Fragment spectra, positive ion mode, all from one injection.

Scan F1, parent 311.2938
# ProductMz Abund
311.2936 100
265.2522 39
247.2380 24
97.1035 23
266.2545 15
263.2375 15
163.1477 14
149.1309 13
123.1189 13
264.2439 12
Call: The ion is C20H39O2+. Class: Fatty Acyls. May be an in-source fragment. Eluted at 16 s.
Peaks:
  311.2936 = precursor
  265.2522 = C18H33O+
  263.2375 = C18H31O+
  163.1477 = C12H19+
  149.1309 = C11H17+

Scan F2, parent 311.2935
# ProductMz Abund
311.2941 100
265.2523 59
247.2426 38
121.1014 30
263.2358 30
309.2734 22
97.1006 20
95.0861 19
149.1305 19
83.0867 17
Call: The ion is C20H39O2+. Class: Fatty Acyls. May be an in-source fragment. Eluted at 17 s.
Peaks:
  311.2941 = precursor
  265.2523 = C18H33O+
  263.2358 = C18H31O+
  247.2426 = C18H31+
  121.1014 = C9H13+
  97.1006 = C7H13+
  95.0861 = C7H11+
  83.0867 = C6H11+

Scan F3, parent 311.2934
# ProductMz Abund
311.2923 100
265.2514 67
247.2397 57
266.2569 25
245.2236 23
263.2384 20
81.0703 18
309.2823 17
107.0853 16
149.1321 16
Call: The ion is C20H39O2+. Class: Fatty Acyls. May be an in-source fragment. Eluted at 18 s.
Peaks:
  311.2923 = precursor
  265.2514 = C18H33O+
  263.2384 = C18H31O+
  247.2397 = C18H31+
  245.2236 = C18H29+
  149.1321 = C11H17+
  107.0853 = C8H11+
  81.0703 = C6H9+

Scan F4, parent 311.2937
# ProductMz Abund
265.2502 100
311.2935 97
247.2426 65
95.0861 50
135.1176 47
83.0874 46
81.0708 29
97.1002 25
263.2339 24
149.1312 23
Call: Ion C20H39O2+, likely [M+H]+ of C20H38O2; structure open. Class: Fatty Acyls. Eluted at 54 s.
Peaks:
  311.2935 = precursor
  265.2502 = C18H33O+
  263.2339 = C18H31O+
  247.2426 = C18H31+
  149.1312 = C11H17+
  135.1176 = C10H15+
  97.1002 = C7H13+
  95.0861 = C7H11+
  81.0708 = C6H9+

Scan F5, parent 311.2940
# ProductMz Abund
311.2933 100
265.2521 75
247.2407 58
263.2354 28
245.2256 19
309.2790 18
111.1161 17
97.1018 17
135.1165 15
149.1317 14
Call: C20H38O2, [M+H]+: FA 18:1 ethyl ester or an isomer (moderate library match). Eluted at 63 s.
Peaks:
  311.2933 = precursor
  265.2521 = C18H33O+
  247.2407 = C18H31+
  149.1317 = C11H17+
  135.1165 = C10H15+
  111.1161 = C8H15+
  97.1018 = C7H13+

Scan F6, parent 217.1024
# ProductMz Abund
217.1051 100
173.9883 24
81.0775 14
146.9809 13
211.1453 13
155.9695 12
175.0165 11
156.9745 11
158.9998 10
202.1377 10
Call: No confident match or formula. Eluted at 212 s.

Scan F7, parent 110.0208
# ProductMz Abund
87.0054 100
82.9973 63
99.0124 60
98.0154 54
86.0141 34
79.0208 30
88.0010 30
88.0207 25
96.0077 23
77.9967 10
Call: No confident match or formula. Eluted at 334 s.

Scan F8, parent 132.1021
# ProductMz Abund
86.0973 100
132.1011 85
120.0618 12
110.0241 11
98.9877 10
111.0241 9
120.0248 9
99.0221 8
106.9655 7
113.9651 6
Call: Ion C6H14NO2+, likely [M+H]+ of C6H13NO2; structure open. Eluted at 335 s.
Possible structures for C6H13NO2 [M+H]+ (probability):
  0.13 Isoleucine, CCC(C)C(N)C(=O)O
  0.05 Leucine, CC(C)CC(N)C(=O)O
  0.82 none of these
Peaks:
  132.1011 = precursor
  86.0973 = C5H12N+

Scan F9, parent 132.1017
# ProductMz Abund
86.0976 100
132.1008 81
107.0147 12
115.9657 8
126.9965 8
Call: Ion C6H14NO2+, likely [M+H]+ of C6H13NO2; structure open. Eluted at 367 s.
Possible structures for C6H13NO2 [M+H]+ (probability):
  0.26 Isoleucine, CCC(C)C(N)C(=O)O
  0.04 Leucine, CC(C)CC(N)C(=O)O
  0.70 none of these
Peaks:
  132.1008 = precursor
  86.0976 = C5H12N+

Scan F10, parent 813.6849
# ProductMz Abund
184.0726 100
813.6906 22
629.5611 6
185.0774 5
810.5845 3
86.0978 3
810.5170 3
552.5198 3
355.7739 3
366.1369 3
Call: Level 3: SM 42:2;O2 | C47H93N2O6P | [M+H]+. Eluted at 553 s.
Peaks:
  813.6906 = precursor
  629.5611 = C38H78O4P+
  184.0726 = C5H15NO4P+

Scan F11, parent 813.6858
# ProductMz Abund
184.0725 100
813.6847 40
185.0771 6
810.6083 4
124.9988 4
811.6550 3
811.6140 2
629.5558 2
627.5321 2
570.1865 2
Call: SM 42:2;O2, C47H93N2O6P, [M+H]+; sphingomyelin by its class-specific fragments. Eluted at 586 s.
Peaks:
  813.6847 = precursor
  184.0725 = C5H15NO4P+

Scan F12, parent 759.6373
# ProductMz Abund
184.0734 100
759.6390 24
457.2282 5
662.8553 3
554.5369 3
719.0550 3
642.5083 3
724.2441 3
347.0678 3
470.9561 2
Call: Lipid: SM 38:1;O2 (C43H87N2O6P, [M+H]+). Eluted at 589 s.
Peaks:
  759.6390 = precursor
  184.0734 = C5H15NO4P+

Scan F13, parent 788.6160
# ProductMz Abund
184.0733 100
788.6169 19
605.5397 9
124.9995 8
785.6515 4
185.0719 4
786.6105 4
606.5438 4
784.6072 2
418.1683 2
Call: phosphatidylcholine; PC 36:1; C44H86NO8P; [M+H]+. Sum composition; the individual chains are not resolved. Eluted at 592 s.
Peaks:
  788.6169 = precursor
  184.0733 = C5H15NO4P+
  124.9995 = C2H6O4P+

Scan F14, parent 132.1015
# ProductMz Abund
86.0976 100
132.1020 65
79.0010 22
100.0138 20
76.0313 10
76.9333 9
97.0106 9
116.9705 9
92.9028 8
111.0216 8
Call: Ion C6H14NO2+, likely [M+H]+ of C6H13NO2; structure open. Class: Carboxylic acids and derivatives. Eluted at 597 s.
Possible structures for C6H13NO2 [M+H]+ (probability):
  0.29 Leucine, CC(C)CC(N)C(=O)O
  0.04 Isoleucine, CCC(C)C(N)C(=O)O
  0.67 none of these
Peaks:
  132.1020 = precursor
  86.0976 = C5H12N+

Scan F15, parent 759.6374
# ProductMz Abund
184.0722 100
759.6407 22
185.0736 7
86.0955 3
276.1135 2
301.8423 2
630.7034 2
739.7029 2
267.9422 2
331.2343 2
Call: Lipid: SM 38:1;O2 (C43H87N2O6P, [M+H]+). Eluted at 601 s.
Peaks:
  759.6407 = precursor
  184.0722 = C5H15NO4P+

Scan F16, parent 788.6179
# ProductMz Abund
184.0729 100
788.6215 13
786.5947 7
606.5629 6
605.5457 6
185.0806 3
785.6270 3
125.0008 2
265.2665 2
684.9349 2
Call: Level 3: PC 36:1 | C44H86NO8P | [M+H]+. Only the total of carbons and double bonds is known. Eluted at 614 s.
Peaks:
  788.6215 = precursor
  184.0729 = C5H15NO4P+

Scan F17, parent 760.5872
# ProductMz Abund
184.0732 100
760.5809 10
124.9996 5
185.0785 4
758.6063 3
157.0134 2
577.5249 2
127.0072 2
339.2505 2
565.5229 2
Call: Level 3: PC 34:1 | C42H82NO8P | [M+H]+. Eluted at 620 s.
Peaks:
  760.5809 = precursor
  184.0732 = C5H15NO4P+
  124.9996 = C2H6O4P+

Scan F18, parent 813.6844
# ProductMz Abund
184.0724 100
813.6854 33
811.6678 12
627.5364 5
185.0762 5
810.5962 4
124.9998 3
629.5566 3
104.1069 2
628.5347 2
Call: Level 3: SM 42:2;O2 | C47H93N2O6P | [M+H]+. Eluted at 653 s.
Peaks:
  813.6854 = precursor
  184.0724 = C5H15NO4P+

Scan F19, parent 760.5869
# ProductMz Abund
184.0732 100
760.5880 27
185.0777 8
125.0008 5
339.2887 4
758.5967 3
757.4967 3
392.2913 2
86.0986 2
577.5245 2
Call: Lipid: PC 34:1 (C42H82NO8P, [M+H]+). Eluted at 654 s.
Peaks:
  760.5880 = precursor
  184.0732 = C5H15NO4P+
  125.0008 = C2H6O4P+

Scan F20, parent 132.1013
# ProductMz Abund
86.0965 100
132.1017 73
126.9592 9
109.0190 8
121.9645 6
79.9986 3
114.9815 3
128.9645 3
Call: Ion C6H14NO2+, likely [M+H]+ of C6H13NO2; structure open. Class: Carboxylic acids and derivatives. Eluted at 664 s.
Possible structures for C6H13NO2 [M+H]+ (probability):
  0.15 Isoleucine, CCC(C)C(N)C(=O)O
  0.05 Leucine, CC(C)CC(N)C(=O)O
  0.80 none of these
Peaks:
  132.1017 = precursor
  86.0965 = C5H12N+

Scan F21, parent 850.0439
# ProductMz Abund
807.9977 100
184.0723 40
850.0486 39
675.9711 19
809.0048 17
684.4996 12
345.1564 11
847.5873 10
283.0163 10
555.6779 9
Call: Unknown. Eluted at 678 s.

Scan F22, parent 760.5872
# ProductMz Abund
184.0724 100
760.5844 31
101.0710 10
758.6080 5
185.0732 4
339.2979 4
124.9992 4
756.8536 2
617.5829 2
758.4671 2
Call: PC 34:1, C42H82NO8P, [M+H]+; phosphatidylcholine by its class-specific fragments. Eluted at 679 s.
Peaks:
  760.5844 = precursor
  184.0724 = C5H15NO4P+

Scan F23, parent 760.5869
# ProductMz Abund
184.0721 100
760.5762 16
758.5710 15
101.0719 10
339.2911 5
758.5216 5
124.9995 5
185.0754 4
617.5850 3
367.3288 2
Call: Fragments are those of a phosphatidylcholine. Mass fits PC 34:1, C42H82NO8P, as [M+H]+. Eluted at 706 s.
Peaks:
  339.2911 = C21H39O3+
  184.0721 = C5H15NO4P+
  124.9995 = C2H6O4P+

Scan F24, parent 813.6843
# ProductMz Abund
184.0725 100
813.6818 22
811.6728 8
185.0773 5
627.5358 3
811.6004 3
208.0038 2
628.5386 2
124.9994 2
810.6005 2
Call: sphingomyelin; SM 42:2;O2; C47H93N2O6P; [M+H]+. Eluted at 715 s.
Peaks:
  813.6818 = precursor
  184.0725 = C5H15NO4P+

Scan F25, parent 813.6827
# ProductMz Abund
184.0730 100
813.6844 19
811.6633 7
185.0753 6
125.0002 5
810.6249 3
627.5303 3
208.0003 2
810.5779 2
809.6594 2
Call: sphingomyelin; SM 42:2;O2; C47H93N2O6P; [M+H]+. Eluted at 721 s.
Peaks:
  813.6844 = precursor
  184.0730 = C5H15NO4P+
  125.0002 = C2H6O4P+

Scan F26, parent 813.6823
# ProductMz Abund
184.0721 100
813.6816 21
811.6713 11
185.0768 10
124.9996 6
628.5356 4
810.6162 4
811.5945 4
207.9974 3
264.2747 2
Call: Level 3: SM 42:2;O2 | C47H93N2O6P | [M+H]+. Sum composition; the individual chains are not resolved. Eluted at 723 s.
Peaks:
  813.6816 = precursor
  184.0721 = C5H15NO4P+

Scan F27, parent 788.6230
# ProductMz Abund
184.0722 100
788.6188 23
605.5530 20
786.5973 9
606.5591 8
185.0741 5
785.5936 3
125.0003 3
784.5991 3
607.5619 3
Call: Ion C44H87NO8P+, likely [M+H]+ of C44H86NO8P; structure open. Class: Glycerophospholipids. Eluted at 726 s.
Peaks:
  788.6188 = precursor
  605.5530 = C39H73O4+
  184.0722 = C5H15NO4P+

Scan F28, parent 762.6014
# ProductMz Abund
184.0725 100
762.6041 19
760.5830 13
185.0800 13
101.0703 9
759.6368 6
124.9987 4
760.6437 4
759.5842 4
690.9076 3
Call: Lipid: PC 34:0 (C42H84NO8P, [M+H]+). Eluted at 730 s.
Peaks:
  762.6041 = precursor
  185.0800 = C9H13O4+
  184.0725 = C5H15NO4P+
  124.9987 = C2H6O4P+

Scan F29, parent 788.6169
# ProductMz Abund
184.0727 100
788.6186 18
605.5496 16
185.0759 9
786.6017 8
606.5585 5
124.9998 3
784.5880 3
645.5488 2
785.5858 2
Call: phosphatidylcholine; PC 36:1; C44H86NO8P; [M+H]+. Only the total of carbons and double bonds is known. Eluted at 732 s.
Peaks:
  788.6186 = precursor
  605.5496 = C39H73O4+
  184.0727 = C5H15NO4P+

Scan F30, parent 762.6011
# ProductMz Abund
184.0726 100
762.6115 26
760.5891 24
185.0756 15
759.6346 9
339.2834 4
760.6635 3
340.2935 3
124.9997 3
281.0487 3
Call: Lipid: PC 34:0 (C42H84NO8P, [M+H]+). Sum composition; the individual chains are not resolved. Eluted at 736 s.
Peaks:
  184.0726 = C5H15NO4P+

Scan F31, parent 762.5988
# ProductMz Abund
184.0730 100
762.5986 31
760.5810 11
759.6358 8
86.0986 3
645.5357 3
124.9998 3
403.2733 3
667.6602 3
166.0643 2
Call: Lipid: PC 34:0 (C42H84NO8P, [M+H]+). Eluted at 737 s.
Peaks:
  762.5986 = precursor
  184.0730 = C5H15NO4P+

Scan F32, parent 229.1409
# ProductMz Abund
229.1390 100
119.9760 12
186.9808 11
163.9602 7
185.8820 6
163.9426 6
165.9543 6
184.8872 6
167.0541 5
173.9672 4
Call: Not annotated. Eluted at 745 s.

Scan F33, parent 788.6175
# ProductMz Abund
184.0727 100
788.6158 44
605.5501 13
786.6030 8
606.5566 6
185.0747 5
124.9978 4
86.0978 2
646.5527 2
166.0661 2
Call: Fragments are those of a phosphatidylcholine. Mass fits PC 36:1, C44H86NO8P, as [M+H]+. Eluted at 746 s.
Peaks:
  788.6158 = precursor
  605.5501 = C39H73O4+
  184.0727 = C5H15NO4P+

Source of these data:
Instrument: maXis
Study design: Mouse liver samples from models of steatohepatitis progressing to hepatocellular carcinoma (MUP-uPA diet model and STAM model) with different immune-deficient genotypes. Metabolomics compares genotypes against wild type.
Run type: blank
Dataset: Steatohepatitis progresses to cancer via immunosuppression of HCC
Tags: HCC, NAFLD, NASH
